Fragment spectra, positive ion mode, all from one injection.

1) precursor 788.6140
60.081: 5.5 = C3H10N+
71.074: 3.0
86.097: 29.1 = C5H12N+
125.000: 20.8 = C2H6O4P+
184.073: 100.0
185.077: 4.8
Call: phosphatidylcholine; PC 36:1; C44H86NO8P; [M+H]+. Only the total of carbons and double bonds is known. Observed at 3.4 min.

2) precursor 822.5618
60.081: 5.4 = C3H10N+
71.074: 3.5
86.097: 31.1 = C5H12N+
98.984: 3.7
125.000: 21.7 = C2H6O4P+
184.073: 100.0
185.077: 5.0
Call: Likely formula C46H80NO9P ([M+H]+, ion C46H81NO9P+). Likely class: Glycerophospholipids. Observed at 3.4 min.

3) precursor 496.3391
60.081: 13.3 = C3H10N+
71.074: 4.5
86.097: 45.9 = C5H12N+
104.107: 88.9 = C5H14NO+
105.110: 4.3
125.000: 26.6 = C2H6O4P+
184.073: 100.0
185.077: 4.2
478.328: 6.5
496.339: 30.9 = C24H51NO7P+ precursor
Call: Lipid: LPC 16:0 (C24H50NO7P, [M+H]+). Observed at 3.5 min.

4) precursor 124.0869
68.050: 2.2 = C4H6N+ (C2H4N2 lost)
80.050: 8.6 = C5H6N+ (CH4N2 lost)
81.045: 2.9 = C4H5N2+ (C2H5N lost)
82.053: 1.9
83.061: 11.3 = C4H7N2+ (C2H3N lost)
96.045: 3.9
97.076: 1.8 = C5H9N2+ (HCN lost)
107.061: 2.7 = C6H7N2+ (NH3 lost)
122.071: 6.4
124.087: 100.0 = C6H10N3+ precursor
Call: Composition C6H10N3+; not identified further. Likely class: Diazines. Observed at 3.5 min.

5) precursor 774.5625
60.081: 5.9 = C3H10N+
86.097: 31.3 = C5H12N+
125.000: 20.7 = C2H6O4P+
184.073: 100.0
185.077: 4.1
Call: Composition C42H81NO9P+; not identified further. Likely class: Glycerophospholipids. Observed at 3.5 min.

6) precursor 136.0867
68.050: 24.5 = C4H6N+ (C3H4N2 lost)
91.055: 27.7
94.040: 23.3 = C4H4N3+ (C3H6 lost)
95.061: 47.8 = C5H7N2+ (C2H3N lost)
96.069: 29.7
109.076: 48.1 = C6H9N2+ (HCN lost)
110.035: 25.7
119.035: 29.4
134.071: 28.0
136.087: 100.0 = C7H10N3+ precursor
Call: Composition C7H10N3+; not identified further. Observed at 3.5 min.

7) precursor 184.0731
60.081: 11.2 = C3H10N+
71.074: 4.6
86.097: 61.7 = C5H12N+ (H3PO4 lost)
87.100: 3.3
98.984: 7.5 = H4O4P+ (C5H11N lost)
114.956: 6.3
115.964: 3.6
116.972: 6.3
125.000: 49.3 = C2H6O4P+ (C3H9N lost)
184.073: 100.0
Call: Composition C5H15NO4P+; not identified further. Possibly formed in the source. Observed at 3.6 min.

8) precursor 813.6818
60.081: 6.0 = C3H10N+
71.074: 3.3
86.097: 28.8 = C5H12N+
98.984: 3.1
125.000: 19.7 = C2H6O4P+
184.073: 100.0
185.077: 4.7
Call: SM 42:2;O2, C47H93N2O6P, [M+H]+; sphingomyelin by its class-specific fragments. Sum composition; the individual chains are not resolved. Observed at 3.6 min.

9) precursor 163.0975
54.035: 59.8 = C3H4N+
81.045: 62.8 = C4H5N2+ (C4H6N2 lost)
82.053: 48.0
120.056: 20.8 = C6H6N3+ (C2H5N lost)
121.064: 22.7 = C6H7N3+•
122.071: 83.9 = C6H8N3+ (C2H3N lost)
123.080: 40.9 = C6H9N3+•
136.087: 18.2 = C7H10N3+ (HCN lost)
161.082: 17.6
163.098: 100.0 = C8H11N4+ precursor
Call: Composition C8H11N4+; not identified further. Observed at 3.6 min.

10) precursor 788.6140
67.055: 13.3 = C5H7+
79.055: 10.3 = C6H7+
81.070: 10.5 = C6H9+
86.097: 26.2 = C5H12N+
91.055: 12.4 = C7H7+
93.070: 8.7 = C7H9+
125.000: 17.8 = C2H6O4P+
184.073: 100.0
647.502: 9.3 = C36H72O7P+
649.518: 31.8 = C36H74O7P+
Call: [M+H]+ of PC 36:1, C44H86NO8P (rule-based lipid annotation). Only the total of carbons and double bonds is known. Observed at 3.6 min.

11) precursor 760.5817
60.081: 6.2 = C3H10N+
71.074: 3.3
86.097: 31.0 = C5H12N+
87.100: 3.1
98.984: 3.5
125.000: 22.3 = C2H6O4P+
184.073: 100.0
185.077: 10.2
Call: Fragments are those of a phosphatidylcholine. Mass fits PC 34:1, C42H82NO8P, as [M+H]+. Sum composition; the individual chains are not resolved. Observed at 3.6 min.

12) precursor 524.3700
60.081: 16.0 = C3H10N+
71.074: 5.4
86.097: 47.5 = C5H12N+
104.107: 96.4 = C5H14NO+
125.000: 29.1 = C2H6O4P+
184.073: 100.0
185.076: 5.5
385.272: 4.7 = C18H42O6P+
506.360: 6.4 = C26H53NO6P+ (H2O lost)
524.371: 32.3 = C26H55NO7P+ precursor
Call: Lipid: LPC 18:0 (C26H54NO7P, [M+H]+). Observed at 3.7 min.

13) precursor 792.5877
60.081: 6.4 = C3H10N+
67.055: 4.0 = C5H7+
71.074: 3.6
86.097: 33.8 = C5H12N+
91.055: 4.2 = C7H7+
98.984: 3.9
125.000: 23.1 = C2H6O4P+
184.073: 100.0
185.077: 8.8
650.521: 5.1
Call: ether phosphatidylcholine; PC O-38:6; C46H82NO7P; [M+H]+. Observed at 3.7 min.

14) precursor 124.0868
54.035: 1.1 = C3H4N+ (C3H6N2 lost)
56.050: 1.1 = C3H6N+ (C3H4N2 lost)
68.050: 1.1 = C4H6N+ (C2H4N2 lost)
80.050: 5.5 = C5H6N+ (CH4N2 lost)
81.045: 4.5 = C4H5N2+ (C2H5N lost)
82.053: 5.1
83.061: 11.9 = C4H7N2+ (C2H3N lost)
107.061: 2.8 = C6H7N2+ (NH3 lost)
122.072: 6.7
124.087: 100.0 = C6H10N3+ precursor
Call: Composition C6H10N3+; not identified further. Likely class: Diazines. Observed at 3.7 min.

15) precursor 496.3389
60.081: 16.1 = C3H10N+
71.073: 5.2
86.097: 46.7 = C5H12N+
104.107: 87.2 = C5H14NO+
105.111: 4.4
125.000: 28.0 = C2H6O4P+
184.073: 100.0
185.077: 5.6
478.328: 5.8 = C24H49NO6P+ (H2O lost)
496.339: 28.9 = C24H51NO7P+ precursor
Call: Lipid: LPC 16:0 (C24H50NO7P, [M+H]+). The spectrum gives chain length, not branching or attachment site. Observed at 3.7 min.

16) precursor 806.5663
60.081: 5.4 = C3H10N+
86.097: 26.5 = C5H12N+
125.000: 18.2 = C2H6O4P+
184.073: 100.0
185.077: 3.9
Call: [M+H]+ of PC 38:6, C46H80NO8P (rule-based lipid annotation). Only the total of carbons and double bonds is known. Observed at 3.7 min.

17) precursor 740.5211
57.071: 33.0 = C4H9+
67.055: 55.9 = C5H7+
81.070: 52.3 = C6H9+
91.055: 36.3 = C7H7+
95.086: 49.2 = C7H11+
184.073: 35.9
313.273: 37.9 = C19H37O3+
599.503: 100.0 = C39H67O4+
600.506: 38.1
601.518: 49.6 = C39H69O4+
Call: Composition C41H75NO8P+; not identified further. Observed at 3.7 min.

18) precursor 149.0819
66.034: 23.8 = C4H4N+ (C3H5N3 lost)
67.030: 71.7 = C3H3N2+ (C4H6N2 lost)
68.050: 22.9 = C4H6N+ (C3H3N3 lost)
81.045: 15.0 = C4H5N2+ (C3H4N2 lost)
107.061: 86.7 = C6H7N2+ (CH2N2 lost)
108.057: 16.3 = C5H6N3+ (C2H3N lost)
108.069: 53.4 = C6H8N2+•
111.080: 19.3
122.071: 32.0 = C6H8N3+ (HCN lost)
149.082: 100.0 = C7H9N4+ precursor
Call: Composition C7H9N4+; not identified further. Observed at 3.8 min.

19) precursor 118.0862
58.066: 15.3 = C3H8N+ (C2H4O2 lost)
59.074: 19.3
70.066: 18.5 = C4H8N+ (CH4O2 lost)
72.081: 44.8 = C4H10N+ (CH2O2 lost)
73.029: 11.3 = C3H5O2+ (C2H7N lost)
75.056: 8.6
79.030: 5.7
91.055: 18.4
93.045: 10.3
118.086: 100.0 = C5H12NO2+ precursor
Call: Composition C5H12NO2+; not identified further. Observed at 3.8 min.

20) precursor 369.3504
69.070: 19.7 = C5H9+
81.070: 42.3 = C6H9+
93.070: 19.9 = C7H9+
95.086: 44.4 = C7H11+
107.086: 18.9 = C8H11+
109.101: 33.1 = C8H13+
135.117: 27.9 = C10H15+
147.117: 47.3 = C11H15+
161.132: 39.1 = C12H17+
369.351: 100.0 = C27H45+ precursor
Call: Composition C27H45+; not identified further. Likely class: Steroids and steroid derivatives. Observed at 3.8 min.

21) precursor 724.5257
67.055: 49.2 = C5H7+
79.055: 37.2 = C6H7+
81.070: 36.7 = C6H9+
91.055: 44.5 = C7H7+
93.070: 33.3 = C7H9+
95.086: 29.4 = C7H11+
105.070: 25.4 = C8H9+
361.273: 100.0 = C23H37O3+
362.277: 21.0
364.261: 43.0 = C18H39NO4P+
Call: Composition C41H75NO7P+; not identified further. Observed at 3.8 min.

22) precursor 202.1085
66.034: 8.8 = C4H4N+
79.030: 10.6 = C4H3N2+
93.045: 15.7 = C5H5N2+
120.056: 28.6 = C6H6N3+ (C4H6N2 lost)
134.071: 9.2 = C7H8N3+ (C3H4N2 lost)
160.074: 7.8
161.082: 100.0 = C8H9N4+ (C2H3N lost)
162.088: 8.0
179.093: 15.8
202.109: 52.3 = C10H12N5+ precursor
Call: Composition C10H12N5+; not identified further. Observed at 3.8 min.

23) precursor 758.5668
60.081: 6.0 = C3H10N+
71.074: 3.1
86.097: 29.7 = C5H12N+
125.000: 20.2 = C2H6O4P+
184.073: 100.0
185.077: 3.5
Call: Level 3: PC 34:2 | C42H80NO8P | [M+H]+. Only the total of carbons and double bonds is known. Observed at 3.8 min.

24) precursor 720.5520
60.081: 5.9 = C3H10N+
86.097: 29.2 = C5H12N+
125.000: 19.3 = C2H6O4P+
184.073: 100.0
185.077: 5.2
282.279: 4.4 = C18H36NO+
Call: [M+H]+ of PC 31:0, C39H78NO8P (rule-based lipid annotation). Sum composition; the individual chains are not resolved. Observed at 3.8 min.

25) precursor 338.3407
55.055: 46.3 = C4H7+
57.071: 39.4 = C4H9+
69.071: 74.0 = C5H9+
81.070: 30.7 = C6H9+
83.086: 55.4 = C6H11+
95.086: 40.1 = C7H11+
97.102: 48.1 = C7H13+
303.305: 30.6 = C22H39+ (H2O + NH3 lost)
321.314: 35.4
338.341: 100.0 = C22H44NO+ precursor
Call: FA 22:1 amide, C22H43NO, [M+H]+ (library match). Observed at 3.8 min.

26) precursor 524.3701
60.081: 18.1 = C3H10N+
86.097: 50.9 = C5H12N+
104.107: 96.7 = C5H14NO+
125.000: 26.0 = C2H6O4P+
184.073: 100.0
250.252: 17.1
265.272: 10.2
266.275: 7.9
522.596: 30.8
524.371: 33.6 = C26H55NO7P+ precursor
Call: LPC 18:0, C26H54NO7P, [M+H]+; lysophosphatidylcholine by its class-specific fragments. Branching and the place of the chain on the backbone are not determined. Observed at 3.8 min.

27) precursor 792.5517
57.071: 21.9 = C4H9+
67.055: 25.7 = C5H7+
79.055: 21.2 = C6H7+
81.070: 20.0 = C6H9+
86.097: 27.0 = C5H12N+
91.055: 30.0 = C7H7+
125.000: 20.9 = C2H6O4P+
184.073: 100.0
651.534: 69.8
652.537: 31.5
Call: Composition C45H79NO8P+; not identified further. Observed at 3.9 min.

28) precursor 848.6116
60.081: 5.9 = C3H10N+
71.074: 3.5
86.097: 31.9 = C5H12N+
98.984: 3.3
125.000: 22.1 = C2H6O4P+
184.073: 100.0
185.077: 4.5
Call: Composition C49H87NO8P+; not identified further. Likely class: Glycerophospholipids. Observed at 3.9 min.

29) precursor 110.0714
68.050: 10.8 = C4H6N+ (CH2N2 lost)
69.045: 14.1 = C3H5N2+ (C2H3N lost)
70.066: 6.0 = C4H8N+ (CN2 lost)
78.999: 3.2
83.061: 4.9 = C4H7N2+ (HCN lost)
88.005: 12.5
89.002: 3.2
93.045: 4.1 = C5H5N2+ (NH3 lost)
108.056: 2.8
110.071: 100.0
Call: Composition C5H8N3+; not identified further. Observed at 3.9 min.

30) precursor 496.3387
57.071: 4.4 = C4H9+
60.081: 11.7 = C3H10N+
86.097: 53.3 = C5H12N+
104.107: 90.6 = C5H14NO+
105.111: 4.3
125.000: 23.5 = C2H6O4P+
184.073: 100.0
185.076: 3.5
478.328: 4.7 = C24H49NO6P+ (H2O lost)
496.341: 30.3 = C24H51NO7P+ precursor
Call: Level 3: LPC 16:0 | C24H50NO7P | [M+H]+. Observed at 3.9 min.

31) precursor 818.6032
60.081: 5.3 = C3H10N+
71.074: 3.1
86.097: 30.1 = C5H12N+
98.984: 3.2
125.000: 20.7 = C2H6O4P+
184.073: 100.0
185.077: 4.6
Call: ether phosphatidylcholine; PC O-40:7; C48H84NO7P; [M+H]+. Observed at 3.9 min.

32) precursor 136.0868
56.050: 32.6 = C3H6N+ (C4H4N2 lost)
68.050: 19.9 = C4H6N+ (C3H4N2 lost)
93.045: 22.3 = C5H5N2+ (C2H5N lost)
95.061: 47.4 = C5H7N2+ (C2H3N lost)
96.056: 17.9 = C4H6N3+ (C3H4 lost)
96.069: 29.6
109.076: 47.5 = C6H9N2+ (HCN lost)
110.072: 12.3 = C5H8N3+ (C2H2 lost)
134.071: 27.1
136.087: 100.0 = C7H10N3+ precursor
Call: Composition C7H10N3+; not identified further. Observed at 3.9 min.

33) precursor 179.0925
56.014: 19.2 = C2H2NO+
68.050: 16.0 = C4H6N+
69.045: 6.8 = C3H5N2+
95.061: 34.7 = C5H7N2+ (C3H4N2O lost)
96.056: 10.5 = C4H6N3+ (C4H5NO lost)
97.040: 14.8 = C4H5N2O+ (C4H6N2 lost)
110.072: 11.8 = C5H8N3+ (C3H3NO lost)
136.087: 8.1 = C7H10N3+ (HNCO lost)
137.082: 100.0 = C6H9N4+ (C2H2O lost)
179.093: 28.2 = C8H11N4O+ precursor
Call: Ion formula probably C8H11N4O+. Observed at 3.9 min.

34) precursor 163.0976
54.035: 80.4 = C3H4N+
81.045: 79.1 = C4H5N2+ (C4H6N2 lost)
82.053: 65.3
120.056: 21.5 = C6H6N3+ (C2H5N lost)
121.064: 29.9 = C6H7N3+•
122.071: 100.0 = C6H8N3+ (C2H3N lost)
123.080: 37.6 = C6H9N3+•
136.087: 22.0 = C7H10N3+ (HCN lost)
161.082: 20.2
163.098: 70.1 = C8H11N4+ precursor
Call: Composition C8H11N4+; not identified further. Observed at 3.9 min.

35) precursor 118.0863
58.066: 17.8 = C3H8N+ (C2H4O2 lost)
59.074: 14.0
70.066: 18.2 = C4H8N+ (CH4O2 lost)
72.081: 46.4 = C4H10N+ (CH2O2 lost)
73.029: 21.4 = C3H5O2+ (C2H7N lost)
75.056: 11.4
79.030: 10.9
91.055: 21.2
93.045: 12.8
118.086: 100.0 = C5H12NO2+ precursor
Call: Composition C5H12NO2+; not identified further. Observed at 4.0 min.

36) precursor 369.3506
81.070: 59.1 = C6H9+
95.086: 57.0 = C7H11+
105.070: 29.6 = C8H9+
109.101: 49.2 = C8H13+
119.086: 26.7 = C9H11+
135.117: 35.9 = C10H15+
147.117: 64.7 = C11H15+
161.132: 40.7 = C12H17+
184.073: 29.6
369.351: 100.0 = C27H45+ precursor
Call: The ion is best explained as C27H45+. Observed at 4.0 min.

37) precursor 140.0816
56.050: 8.5 = C3H6N+ (C3H4N2O lost)
57.045: 9.9 = C2H5N2+ (C4H5NO lost)
58.029: 31.0 = C2H4NO+ (C4H6N2 lost)
81.045: 5.7 = C4H5N2+ (C2H5NO lost)
95.061: 6.4 = C5H7N2+ (CH3NO lost)
98.072: 100.0 = C4H8N3+ (C2H2O lost)
99.056: 29.1 = C4H7N2O+ (C2H3N lost)
116.972: 11.1
122.071: 53.2 = C6H8N3+ (H2O lost)
140.082: 64.1 = C6H10N3O+ precursor
Call: Likely formula C6H9N3O ([M+H]+, ion C6H10N3O+). Observed at 4.0 min.

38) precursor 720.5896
60.081: 5.0 = C3H10N+
86.097: 27.4 = C5H12N+
125.000: 17.9 = C2H6O4P+
184.073: 100.0
185.077: 5.7
282.279: 5.1 = C18H36NO+
578.522: 5.2
Call: Lipid: PC O-32:0 (C40H82NO7P, [M+H]+). Observed at 4.0 min.

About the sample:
Sample origin: Mus musculus
Acquired on: Q Exactive
Method: C8 column, positive mode, Q Exactive
Extract: methanol-water (1:1)
Material: heart slices
Latitude and longitude as deposited: 35.19 N, 97.44 W
Title: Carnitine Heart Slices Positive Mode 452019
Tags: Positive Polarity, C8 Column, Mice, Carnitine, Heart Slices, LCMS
